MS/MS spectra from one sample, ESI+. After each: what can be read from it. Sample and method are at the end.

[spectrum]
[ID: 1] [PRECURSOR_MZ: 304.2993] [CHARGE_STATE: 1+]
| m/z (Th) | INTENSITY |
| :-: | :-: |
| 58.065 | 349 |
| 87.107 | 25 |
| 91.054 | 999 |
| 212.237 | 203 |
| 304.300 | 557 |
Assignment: Benzododecinium, CCCCCCCCCCCC[N+](C)(C)Cc1ccccc1 or a close isomer (C21H38N, [M]+). Likely class: Benzene and substituted derivatives. It comes off at 814 s. Collision energy 50.
Peak formulas, by exact mass: 304.300: C21H38N+ precursor; 212.237: C14H30N+ loss of C7H8; 91.054: C7H7+; 58.065: C3H8N+
Chance of each structure for C21H38N [M]+: 0.97 Benzododecinium, CCCCCCCCCCCC[N+](C)(C)Cc1ccccc1; 0.03 not listed

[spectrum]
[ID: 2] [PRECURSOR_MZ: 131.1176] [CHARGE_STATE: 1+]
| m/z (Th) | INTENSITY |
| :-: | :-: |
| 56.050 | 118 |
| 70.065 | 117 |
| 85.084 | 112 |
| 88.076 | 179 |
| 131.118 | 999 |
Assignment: Likely formula C6H14N2O ([M+H]+, ion C6H15N2O+). It comes off at 814 s. Collision energy 50.
Peak formulas, by exact mass: 131.118: C6H15N2O+ precursor; 88.076: C4H10NO+ loss of C2H5N; 70.065: C4H8N+ loss of C2H7NO; 56.050: C3H6N+ loss of C3H9NO
Chance of each structure: 0.15 2-[2-(ethenylamino)ethylamino]ethanol, C=CNCCNCCO as [M+H]+; 0.06 1-Piperazineethanol, OCCN1CCNCC1 as [M+H]+; 0.03 2-[2-(2-hydroxyethylamino)ethylamino]ethanol, OCCNCCNCCO as [M+H-H2O]+; 0.76 not listed

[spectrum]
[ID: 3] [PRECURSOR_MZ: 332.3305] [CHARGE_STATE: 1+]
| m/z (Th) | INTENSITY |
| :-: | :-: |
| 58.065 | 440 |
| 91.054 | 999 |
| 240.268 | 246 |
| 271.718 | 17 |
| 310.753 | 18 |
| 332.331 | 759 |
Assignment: The ion is C23H42N+. Likely class: Benzene and substituted derivatives. It comes off at 815 s. Collision energy 50.
Peak formulas, by exact mass: 332.331: C23H42N+ precursor; 240.268: C16H34N+ loss of C7H8; 91.054: C7H7+; 58.065: C3H8N+

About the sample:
Organism: Homo sapiens (uninfected)
Acquired on: Thermo Orbitrap Exploris 240
Sample metadata: treatment: vehicle (DMSO); material: red blood cells; time: 12 h; health: uninfected; chromatography: HILIC; Atlantis Premier BEH Z-HILIC (100 x 2.1mm, 1.7um)
Data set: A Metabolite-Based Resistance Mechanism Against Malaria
